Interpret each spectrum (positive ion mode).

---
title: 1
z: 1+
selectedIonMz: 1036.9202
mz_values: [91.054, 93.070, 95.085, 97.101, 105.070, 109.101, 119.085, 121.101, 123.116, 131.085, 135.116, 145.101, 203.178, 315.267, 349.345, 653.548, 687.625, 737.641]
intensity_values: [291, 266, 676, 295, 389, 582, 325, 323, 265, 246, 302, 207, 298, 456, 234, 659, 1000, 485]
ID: Ion C67H122NO6+, likely [M+NH4]+ of C67H118O6; structure open. tR 72.5 min.
Assigned peaks: 737.641 = C49H85O4+; 687.625 = C45H83O4+; 653.548 = C43H73O4+; 349.345 = C24H45O+; 315.267 = C22H35O+; 203.178 = C15H23+; 145.101 = C11H13+; 135.116 = C10H15+; 131.085 = C10H11+; 123.116 = C9H15+; 121.101 = C9H13+; 119.085 = C9H11+; 109.101 = C8H13+; 105.070 = C8H9+; 97.101 = C7H13+; 95.085 = C7H11+; 93.070 = C7H9+; 91.054 = C7H7+

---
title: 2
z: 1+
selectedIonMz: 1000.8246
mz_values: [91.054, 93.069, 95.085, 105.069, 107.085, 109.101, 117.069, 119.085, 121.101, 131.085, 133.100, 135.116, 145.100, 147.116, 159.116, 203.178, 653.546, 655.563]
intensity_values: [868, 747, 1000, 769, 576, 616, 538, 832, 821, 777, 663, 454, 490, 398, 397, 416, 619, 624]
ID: Lipid: TG 62:10 (C65H106O6, [M+NH4]+). tR 69.7 min.
Assigned peaks: 655.563 = C43H75O4+; 653.546 = C43H73O4+; 203.178 = C15H23+; 159.116 = C12H15+; 147.116 = C11H15+; 145.100 = C11H13+; 135.116 = C10H15+; 133.100 = C10H13+; 131.085 = C10H11+; 121.101 = C9H13+; 119.085 = C9H11+; 117.069 = C9H9+; 109.101 = C8H13+; 107.085 = C8H11+; 105.069 = C8H9+; 95.085 = C7H11+; 93.069 = C7H9+; 91.054 = C7H7+

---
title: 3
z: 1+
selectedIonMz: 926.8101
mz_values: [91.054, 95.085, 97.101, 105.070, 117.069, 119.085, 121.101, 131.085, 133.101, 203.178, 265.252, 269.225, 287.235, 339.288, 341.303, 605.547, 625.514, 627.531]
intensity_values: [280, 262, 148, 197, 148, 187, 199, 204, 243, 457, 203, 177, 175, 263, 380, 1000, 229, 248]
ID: triacylglycerol; TG 56:5; C59H104O6; [M+NH4]+. tR 70.6 min.
Assigned peaks: 627.531 = C41H71O4+; 625.514 = C41H69O4+; 605.547 = C39H73O4+; 341.303 = C21H41O3+; 339.288 = C21H39O3+; 287.235 = C20H31O+; 269.225 = C20H29+; 265.252 = C18H33O+; 203.178 = C15H23+; 133.101 = C10H13+; 131.085 = C10H11+; 121.101 = C9H13+; 119.085 = C9H11+; 117.069 = C9H9+; 105.070 = C8H9+; 97.101 = C7H13+; 95.085 = C7H11+; 91.054 = C7H7+

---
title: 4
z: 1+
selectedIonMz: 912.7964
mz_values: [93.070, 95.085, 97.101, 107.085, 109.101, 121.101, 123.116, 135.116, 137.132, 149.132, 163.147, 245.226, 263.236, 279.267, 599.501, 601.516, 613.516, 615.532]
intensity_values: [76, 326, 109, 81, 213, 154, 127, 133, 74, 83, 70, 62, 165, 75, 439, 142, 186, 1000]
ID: triacylglycerol; TG 55:5; C58H102O6; [M+NH4]+. tR 69.7 min.
Assigned peaks: 615.532 = C40H71O4+; 613.516 = C40H69O4+; 601.516 = C39H69O4+; 599.501 = C39H67O4+; 279.267 = C19H35O+; 263.236 = C18H31O+; 245.226 = C18H29+; 163.147 = C12H19+; 149.132 = C11H17+; 137.132 = C10H17+; 135.116 = C10H15+; 123.116 = C9H15+; 121.101 = C9H13+; 109.101 = C8H13+; 107.085 = C8H11+; 97.101 = C7H13+; 95.085 = C7H11+; 93.070 = C7H9+

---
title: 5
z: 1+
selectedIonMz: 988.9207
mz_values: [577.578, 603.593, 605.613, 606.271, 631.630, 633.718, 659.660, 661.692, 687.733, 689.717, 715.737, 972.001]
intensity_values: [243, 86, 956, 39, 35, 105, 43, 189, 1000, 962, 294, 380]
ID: The ion is C63H122NO6+. Likely class: Glycerolipids. tR 73.2 min.
Assigned peaks: 689.717 = C47H93O2+; 687.733 = C48H95O+

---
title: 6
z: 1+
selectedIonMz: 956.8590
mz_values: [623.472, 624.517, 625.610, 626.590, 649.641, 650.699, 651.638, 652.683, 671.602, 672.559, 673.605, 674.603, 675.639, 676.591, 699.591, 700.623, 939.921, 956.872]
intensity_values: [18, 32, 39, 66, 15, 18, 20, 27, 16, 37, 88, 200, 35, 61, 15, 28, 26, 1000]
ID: The ion is C61H114NO6+. tR 69.9 min.
Assigned peaks: 700.623 = C45H82NO4+; 699.591 = C45H79O5+; 674.603 = C43H80NO4+; 652.683 = C47H88+•; 625.610 = C40H81O4+; 624.517 = C37H70NO6+

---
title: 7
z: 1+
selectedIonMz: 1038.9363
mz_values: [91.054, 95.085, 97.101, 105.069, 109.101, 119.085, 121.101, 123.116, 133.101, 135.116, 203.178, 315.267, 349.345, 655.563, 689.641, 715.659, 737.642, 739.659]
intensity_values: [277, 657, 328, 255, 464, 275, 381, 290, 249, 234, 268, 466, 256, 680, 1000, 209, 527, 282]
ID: Ion C67H124NO6+, likely [M+NH4]+ of C67H120O6; structure open. tR 73.0 min.
Assigned peaks: 739.659 = C49H87O4+; 737.642 = C49H85O4+; 715.659 = C47H87O4+; 689.641 = C45H85O4+; 655.563 = C43H75O4+; 349.345 = C24H45O+; 315.267 = C22H35O+; 203.178 = C15H23+; 135.116 = C10H15+; 133.101 = C10H13+; 123.116 = C9H15+; 121.101 = C9H13+; 119.085 = C9H11+; 109.101 = C8H13+; 105.069 = C8H9+; 97.101 = C7H13+; 95.085 = C7H11+; 91.054 = C7H7+

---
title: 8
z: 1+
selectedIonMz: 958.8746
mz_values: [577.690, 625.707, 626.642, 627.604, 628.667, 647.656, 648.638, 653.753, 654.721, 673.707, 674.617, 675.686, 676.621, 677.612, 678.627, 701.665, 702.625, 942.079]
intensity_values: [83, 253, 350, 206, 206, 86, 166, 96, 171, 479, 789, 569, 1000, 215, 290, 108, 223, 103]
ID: The ion is C61H116NO6+. tR 70.6 min.
Assigned peaks: 676.621 = C43H82NO4+; 674.617 = C44H82O4+•; 627.604 = C43H79O2+; 626.642 = C40H84NO3+

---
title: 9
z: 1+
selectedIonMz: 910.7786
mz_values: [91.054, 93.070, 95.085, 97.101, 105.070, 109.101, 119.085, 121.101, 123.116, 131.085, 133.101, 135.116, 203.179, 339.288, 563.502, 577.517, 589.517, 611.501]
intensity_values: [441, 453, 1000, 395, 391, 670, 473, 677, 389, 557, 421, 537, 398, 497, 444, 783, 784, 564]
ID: triacylglycerol; TG 55:6; C58H100O6; [M+NH4]+. tR 69.3 min.
Assigned peaks: 611.501 = C40H67O4+; 589.517 = C38H69O4+; 577.517 = C37H69O4+; 563.502 = C36H67O4+; 339.288 = C21H39O3+; 203.179 = C15H23+; 135.116 = C10H15+; 133.101 = C10H13+; 131.085 = C10H11+; 123.116 = C9H15+; 121.101 = C9H13+; 119.085 = C9H11+; 109.101 = C8H13+; 105.070 = C8H9+; 97.101 = C7H13+; 95.085 = C7H11+; 93.070 = C7H9+; 91.054 = C7H7+

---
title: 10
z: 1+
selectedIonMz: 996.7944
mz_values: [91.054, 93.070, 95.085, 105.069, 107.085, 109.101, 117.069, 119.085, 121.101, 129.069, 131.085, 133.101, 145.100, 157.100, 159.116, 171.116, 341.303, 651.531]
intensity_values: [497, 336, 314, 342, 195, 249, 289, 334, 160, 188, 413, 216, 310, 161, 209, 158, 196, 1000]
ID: Level 3: TG 62:12 | C65H102O6 | [M+NH4]+. tR 68.9 min.
Assigned peaks: 651.531 = C43H71O4+; 341.303 = C21H41O3+; 171.116 = C13H15+; 159.116 = C12H15+; 157.100 = C12H13+; 145.100 = C11H13+; 133.101 = C10H13+; 131.085 = C10H11+; 129.069 = C10H9+; 121.101 = C9H13+; 119.085 = C9H11+; 117.069 = C9H9+; 109.101 = C8H13+; 107.085 = C8H11+; 105.069 = C8H9+; 95.085 = C7H11+; 93.070 = C7H9+; 91.054 = C7H7+

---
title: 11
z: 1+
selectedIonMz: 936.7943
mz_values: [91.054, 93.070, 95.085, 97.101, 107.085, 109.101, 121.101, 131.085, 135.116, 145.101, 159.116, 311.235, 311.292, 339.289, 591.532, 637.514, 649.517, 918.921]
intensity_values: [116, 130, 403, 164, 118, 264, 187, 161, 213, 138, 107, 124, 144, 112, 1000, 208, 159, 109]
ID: [M+NH4]+ of TG 57:7, C60H102O6 (rule-based lipid annotation). Only the total of carbons and double bonds is known. tR 69.8 min.
Assigned peaks: 649.517 = C43H69O4+; 637.514 = C42H69O4+; 591.532 = C38H71O4+; 339.289 = C21H39O3+; 311.292 = C20H39O2+; 311.235 = C22H31O+; 159.116 = C12H15+; 145.101 = C11H13+; 135.116 = C10H15+; 131.085 = C10H11+; 121.101 = C9H13+; 109.101 = C8H13+; 107.085 = C8H11+; 97.101 = C7H13+; 95.085 = C7H11+; 93.070 = C7H9+; 91.054 = C7H7+

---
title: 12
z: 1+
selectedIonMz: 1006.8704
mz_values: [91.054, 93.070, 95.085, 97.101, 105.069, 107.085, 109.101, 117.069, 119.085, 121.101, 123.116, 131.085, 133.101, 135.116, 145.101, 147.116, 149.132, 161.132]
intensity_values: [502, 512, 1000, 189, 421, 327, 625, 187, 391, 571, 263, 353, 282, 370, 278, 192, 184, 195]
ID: Best ion formula, uncertain: C65H116NO6+. tR 71.2 min.
Assigned peaks: 161.132 = C12H17+; 149.132 = C11H17+; 147.116 = C11H15+; 145.101 = C11H13+; 135.116 = C10H15+; 133.101 = C10H13+; 131.085 = C10H11+; 123.116 = C9H15+; 121.101 = C9H13+; 119.085 = C9H11+; 117.069 = C9H9+; 109.101 = C8H13+; 107.085 = C8H11+; 105.069 = C8H9+; 97.101 = C7H13+; 95.085 = C7H11+; 93.070 = C7H9+; 91.054 = C7H7+

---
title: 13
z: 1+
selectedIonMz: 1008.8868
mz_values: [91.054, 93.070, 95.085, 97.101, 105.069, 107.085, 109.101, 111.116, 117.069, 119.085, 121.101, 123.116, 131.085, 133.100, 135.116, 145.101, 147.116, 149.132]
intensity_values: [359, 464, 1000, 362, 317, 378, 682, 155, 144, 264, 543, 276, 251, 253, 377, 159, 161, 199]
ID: Ion C65H118NO6+, likely [M+NH4]+ of C65H114O6; structure open. Likely class: Glycerolipids. tR 71.8 min.
Assigned peaks: 149.132 = C11H17+; 147.116 = C11H15+; 145.101 = C11H13+; 135.116 = C10H15+; 133.100 = C10H13+; 131.085 = C10H11+; 123.116 = C9H15+; 121.101 = C9H13+; 119.085 = C9H11+; 117.069 = C9H9+; 111.116 = C8H15+; 109.101 = C8H13+; 107.085 = C8H11+; 105.069 = C8H9+; 97.101 = C7H13+; 95.085 = C7H11+; 93.070 = C7H9+; 91.054 = C7H7+

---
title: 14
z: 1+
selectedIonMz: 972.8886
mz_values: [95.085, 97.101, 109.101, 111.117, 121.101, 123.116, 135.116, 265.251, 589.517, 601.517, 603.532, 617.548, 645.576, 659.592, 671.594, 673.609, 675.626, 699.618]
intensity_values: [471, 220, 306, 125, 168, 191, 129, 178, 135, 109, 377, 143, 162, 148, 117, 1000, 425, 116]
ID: Level 3: TG 59:3 | C62H114O6 | [M+NH4]+. tR 72.5 min.
Assigned peaks: 675.626 = C44H83O4+; 673.609 = C44H81O4+; 671.594 = C44H79O4+; 659.592 = C43H79O4+; 645.576 = C42H77O4+; 617.548 = C40H73O4+; 603.532 = C39H71O4+; 601.517 = C39H69O4+; 589.517 = C38H69O4+; 265.251 = C18H33O+; 135.116 = C10H15+; 123.116 = C9H15+; 121.101 = C9H13+; 111.117 = C8H15+; 109.101 = C8H13+; 97.101 = C7H13+; 95.085 = C7H11+

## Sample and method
Source: Mus musculus
Acquired on: LTQ Orbitrap Velos Pro
Study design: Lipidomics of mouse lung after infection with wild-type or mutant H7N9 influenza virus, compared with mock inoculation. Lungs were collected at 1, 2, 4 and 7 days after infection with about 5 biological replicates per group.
Run details: method: lipidomics LC-MS/MS positive mode, LTQ Orbitrap Velos Pro; time: 7 days; material: lung
Project: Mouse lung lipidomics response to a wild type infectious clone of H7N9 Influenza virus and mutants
